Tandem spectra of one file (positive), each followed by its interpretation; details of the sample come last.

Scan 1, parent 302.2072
    mass:86.0972 | y:659 | assignment:C5H12N+
    mass:99.0457 | y:33
    mass:102.0917 | y:129 | assignment:C5H12NO+
    mass:110.0718 | y:57 | assignment:C5H8N3+
    mass:123.1190 | y:45
    mass:132.1018 | y:54 | assignment:C6H14NO2+
    mass:143.1170 | y:999 | assignment:C7H15N2O+
    mass:144.1205 | y:57
    mass:145.0486 | y:43
    mass:159.0626 | y:37
    mass:171.1134 | y:36
    mass:202.1046 | y:107
    mass:211.1168 | y:48
    mass:216.1262 | y:47
    mass:231.0550 | y:44
ID: C14H28N3O4+; most likely C14H27N3O4 as [M+H]+. No structure assigned. Observed at 3.5 min.
Possible structures for C14H27N3O4 [M+H]+ (probability): Gly-Ile-Ile, CCC(C)C(NC(=O)C(NC(=O)CN)C(C)CC)C(=O)O: 0.17; Gly-Leu-Ile, CCC(C)C(NC(=O)C(CC(C)C)NC(=O)CN)C(=O)O: 0.05; Gly-Ile-Leu, CCC(C)C(NC(=O)CN)C(=O)NC(CC(C)C)C(=O)O: 0.04; something else: 0.74

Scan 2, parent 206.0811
    mass:91.0551 | y:35 | assignment:C7H7+
    mass:115.0544 | y:188 | assignment:C9H7+
    mass:117.0584 | y:202
    mass:118.0654 | y:659 | assignment:C8H8N+ (piece *c1c[nH]c2ccccc12)
    mass:119.0667 | y:48
    mass:130.0649 | y:999 | assignment:C9H8N+ indolylmethyl (quinolinium)
    mass:131.0497 | y:42
    mass:131.0698 | y:156
    mass:132.0804 | y:173 | assignment:C9H10N+ (piece *Cc1c[nH]c2ccccc12)
    mass:142.0659 | y:160 | assignment:C10H8N+
    mass:143.0726 | y:212
    mass:144.0799 | y:153 | assignment:C10H10N+
    mass:146.0603 | y:169 | assignment:C9H8NO+
    mass:160.0751 | y:70 | assignment:C10H10NO+
    mass:166.0909 | y:35
    mass:170.0597 | y:252 | assignment:C11H8NO+
    mass:188.0704 | y:96 | assignment:C11H10NO2+
ID: Putatively Indolelactic acid (C11H11NO3, [M+H]+): O=C(O)C(O)Cc1c[nH]c2ccccc12. Compound class: Organoheterocyclic compounds > Indoles and derivatives. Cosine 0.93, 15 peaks. Observed at 3.5 min.

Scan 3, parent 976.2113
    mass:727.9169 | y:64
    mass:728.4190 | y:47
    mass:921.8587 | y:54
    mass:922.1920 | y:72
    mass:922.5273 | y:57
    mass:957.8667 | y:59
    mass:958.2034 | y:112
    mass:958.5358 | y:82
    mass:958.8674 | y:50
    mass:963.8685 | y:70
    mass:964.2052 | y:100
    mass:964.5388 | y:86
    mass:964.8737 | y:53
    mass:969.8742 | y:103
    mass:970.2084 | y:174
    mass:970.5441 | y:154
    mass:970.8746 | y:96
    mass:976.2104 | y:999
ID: No annotation. Observed at 4.0 min.

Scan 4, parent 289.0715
    mass:117.0342 | y:33 | assignment:C8H5O+
    mass:135.0447 | y:161 | assignment:C8H7O2+
    mass:145.0285 | y:98 | assignment:C9H5O2+
    mass:153.0186 | y:999 | assignment:C7H5O4+
    mass:154.0220 | y:94
    mass:159.0447 | y:33 | assignment:C10H7O2+
    mass:163.0393 | y:455 | assignment:C9H7O3+
    mass:164.0437 | y:41
    mass:179.0335 | y:52 | assignment:C9H7O4+
    mass:287.0604 | y:35
    mass:289.0695 | y:178 | assignment:precursor
ID: [M+H]+, C15H12O6, O=C1CC(c2ccc(O)c(O)c2)Oc2cc(O)cc(O)c21, Eriodictyol [level 2] The spectrum does not separate it from O=C1c2cc(O)cc(O)c2OCC1c1ccc(O)c(O)c1. Observed at 4.5 min.

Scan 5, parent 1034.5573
    mass:120.0815 | y:16 | assignment:C8H10N+
    mass:145.0497 | y:15 | assignment:C6H9O4+
    mass:163.0605 | y:13 | assignment:C6H11O5+
    mass:198.1237 | y:19
    mass:226.1191 | y:43
    mass:255.2119 | y:18 | assignment:C19H27+
    mass:257.1263 | y:19
    mass:273.2231 | y:20 | assignment:C19H29O+
    mass:326.1866 | y:14
    mass:354.1779 | y:51 | assignment:C14H28NO9+
    mass:398.3436 | y:14 | assignment:C27H44NO+
    mass:415.2350 | y:19 | assignment:C21H35O8+
    mass:416.3546 | y:70 | assignment:C27H46NO2+
    mass:417.3533 | y:14 | assignment:C31H45+
    mass:482.2403 | y:29 | assignment:C24H36NO9+
    mass:578.4072 | y:25 | assignment:C33H56NO7+
    mass:610.2925 | y:21
    mass:1034.5551 | y:999 | assignment:precursor
ID: Tomatine, CC1CCC2(NC1)OC1CC3C4CCC5CC(OC6OC(CO)C(OC7OC(CO)C(O)C(OC8OCC(O)C(O)C8O)C7OC7OC(CO)C(O)C(O)C7O)C(O)C6O)CCC5(C)C4CCC3(C)C1C2C or a close isomer (C50H83NO21, [M+H]+). Observed at 4.6 min.
Possible structures for C50H83NO21 [M+H]+ (probability): Tomatine, CC1CCC2(NC1)OC1CC3C4CCC5CC(OC6OC(CO)C(OC7OC(CO)C(O)C(OC8OCC(O)C(O)C8O)C7OC7OC(CO)C(O)C(O)C7O)C(O)C6O)CCC5(C)C4CCC3(C)C1C2C: 0.33; CC1CCC2(NC1)OC1CC3C4CCC5CC(OC6OC(CO)C(OC7OC(CO)C(OC8OCC(O)C(O)C8O)C(O)C7OC7OC(CO)C(O)C(O)C7O)C(O)C6O)CCC5(C)C4CCC3(C)C1C2C: 0.28; CC1CCC2(NC1)OC1CC3C4CCC5CC(OC6OC(CO)C(OC7OC(CO)C(O)C(OC8OCC(O)C(O)C8O)C7O)C(O)C6OC6OC(CO)C(O)C(O)C6O)CCC5(C)C4CCC3(C)C1C2C: 0.06; CC1CCC2(NC1)OC1CC3C4CCC5CC(OC6OC(CO)C(OC7OC(CO)C(O)C(O)C7OC7OC(CO)C(O)C(O)C7O)C(OC7OCC(O)C(O)C7O)C6O)CCC5(C)C4CCC3(C)C1C2C: 0.06; something else: 0.27

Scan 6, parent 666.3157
    mass:129.0704 | y:477 | assignment:C10H9+
    mass:131.0866 | y:567 | assignment:C10H11+
    mass:139.0395 | y:939 | assignment:C7H7O3+
    mass:143.0864 | y:377 | assignment:C11H11+
    mass:145.1018 | y:497 | assignment:C11H13+
    mass:155.0859 | y:358 | assignment:C12H11+
    mass:157.1024 | y:967 | assignment:C12H13+
    mass:159.1178 | y:517 | assignment:C12H15+
    mass:173.1338 | y:450 | assignment:C13H17+
    mass:183.1177 | y:666 | assignment:C14H15+
    mass:201.1283 | y:585 | assignment:C14H17O+
    mass:225.1278 | y:378 | assignment:C16H17O+
    mass:243.1387 | y:999 | assignment:C16H19O2+
    mass:277.0730 | y:323 | assignment:C14H13O6+
    mass:449.1976 | y:456
    mass:467.2088 | y:683
    mass:485.2188 | y:855 | assignment:C27H33O8+
    mass:503.2322 | y:427
ID: Tentative: Natamycin (C33H47NO13, [M+H]+), C1C(O)CC2(O)CC(O)C(C(=O)O)C(CC(OC3OC(C)C(O)C(N)C3O)C=CC=CC=CC=CCC(C)OC(=O)C=CC3OC13)O2, or a close isomer. (Organooxygen compounds). Observed at 4.8 min.

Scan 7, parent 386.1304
    mass:106.0648 | y:64 | assignment:C7H8N+
    mass:156.0107 | y:81
    mass:197.0844 | y:55
    mass:202.0968 | y:113 | assignment:C11H12N3O+
    mass:215.0943 | y:126 | assignment:C11H11N4O+
    mass:229.1106 | y:999
    mass:230.1140 | y:540
    mass:231.1246 | y:395 | assignment:C12H15N4O+
    mass:293.0691 | y:64
    mass:305.1293 | y:76
    mass:320.1530 | y:104
    mass:386.1296 | y:600 | assignment:precursor
ID: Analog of Sulfapyrazole (Cc1cc(NS(=O)(=O)c2ccc(N)cc2)n(-c2ccccc2)n1); mass difference +57.0215, +C2H3NO. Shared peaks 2, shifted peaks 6. Likely C18H19N5O3S, observed as [M+H]+. The formula is firmer than the structure. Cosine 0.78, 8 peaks. Observed at 5.9 min.

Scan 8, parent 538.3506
    mass:104.1080 | y:229 | assignment:C5H14NO+
    mass:125.0007 | y:40
    mass:184.0736 | y:999 | assignment:C5H15NO4P+
    mass:185.0771 | y:73
    mass:520.3432 | y:66 | assignment:C26H51NO7P+
    mass:538.3539 | y:314 | assignment:precursor
ID: C26H53NO8P+; most likely C26H52NO8P as [M+H]+. No structure assigned. Class: Glycerophospholipids. Observed at 5.9 min.

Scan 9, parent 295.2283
    mass:81.0728 | y:57
    mass:91.0559 | y:42 | assignment:C7H7+
    mass:95.0842 | y:68
    mass:122.0375 | y:46
    mass:131.0509 | y:46 | assignment:C9H7O+
    mass:137.0603 | y:999 | assignment:C8H9O2+
    mass:138.0644 | y:125
    mass:141.0703 | y:202 | assignment:C11H9+
    mass:151.1115 | y:60 | assignment:C10H15O+
    mass:169.0666 | y:252
    mass:197.0548 | y:40
    mass:199.0767 | y:54
    mass:227.0732 | y:40
ID: C18H31O3+; most likely C18H30O3 as [M+H]+. No structure assigned. Class: Phenols. Observed at 6.1 min.
Possible structures for C18H30O3 [M+H]+ (probability): 4-(3-hydroxyundecyl)-2-methoxyphenol, CCCCCCCCC(O)CCc1ccc(O)c(OC)c1 (in silico): 0.09; 4-(11-hydroxyundecyl)-2-methoxyphenol, COc1cc(CCCCCCCCCCCO)ccc1O: 0.08; 4-(5-hydroxy-3-methyldecyl)-2-methoxyphenol, CCCCCC(O)CC(C)CCc1ccc(O)c(OC)c1: 0.07; 4-[(3S,5S)-3-hydroxy-5-methyldecyl]-2-methoxyphenol, CCCCCC(C)CC(O)CCc1ccc(O)c(OC)c1: 0.05; something else: 0.71

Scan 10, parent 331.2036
    mass:112.0783 | y:37
    mass:115.0539 | y:38
    mass:135.0443 | y:143 | assignment:C8H7O2+
    mass:143.0500 | y:63 | assignment:C10H7O+
    mass:149.0576 | y:46
    mass:151.1023 | y:31
    mass:159.0467 | y:34
    mass:171.0447 | y:113 | assignment:C11H7O2+
    mass:173.0628 | y:43
    mass:201.0551 | y:999 | assignment:C12H9O3+
    mass:202.0586 | y:115
    mass:286.1450 | y:655 | assignment:C17H20NO3+
    mass:287.1479 | y:101
ID: C19H27N2O3+; most likely C19H26N2O3 as [M+H]+. No structure assigned. Class: Benzodioxoles. Observed at 6.1 min.

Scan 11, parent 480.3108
    mass:86.0979 | y:32
    mass:104.1079 | y:178 | assignment:C5H14NO+
    mass:124.9997 | y:86 | assignment:C2H6O4P+
    mass:184.0742 | y:999 | assignment:C5H15NO4P+
    mass:185.0770 | y:55
    mass:258.1124 | y:32
    mass:462.3041 | y:39
    mass:480.3086 | y:175 | assignment:precursor
ID: Level 3: LPC 15:1 | C23H46NO7P | [M+H]+. Observed at 6.4 min.

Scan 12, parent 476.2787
    mass:95.0842 | y:47
    mass:98.9855 | y:38
    mass:107.0867 | y:90 | assignment:C8H11+
    mass:109.1005 | y:65 | assignment:C8H13+
    mass:121.1014 | y:77 | assignment:C9H13+
    mass:123.1164 | y:42 | assignment:C9H15+
    mass:133.1033 | y:38
    mass:135.1176 | y:65 | assignment:C10H15+
    mass:163.1464 | y:34
    mass:173.0218 | y:43 | assignment:C3H10O6P+
    mass:184.0749 | y:122
    mass:216.0653 | y:45
    mass:247.0857 | y:41
    mass:261.2212 | y:102 | assignment:C18H29O+
    mass:304.2654 | y:226 | assignment:C20H34NO+
    mass:305.2692 | y:69
    mass:335.2589 | y:999 | assignment:C21H35O3+
    mass:336.2601 | y:186
ID: Composition C23H43NO7P+; not identified further. Observed at 6.5 min.

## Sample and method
Source given for the study: food metagenome
Acquired on: maXis
Method: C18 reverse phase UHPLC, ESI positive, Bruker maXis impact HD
Food category: food_source_complex
Material: Pizza_with_pepperoni_from_restaurant_or_fast_food_regular_crust
Extract: ethanol-water (19:1)
Setting: solid material, frozen
Project: GFOP - Food - Beverage - Data set 1
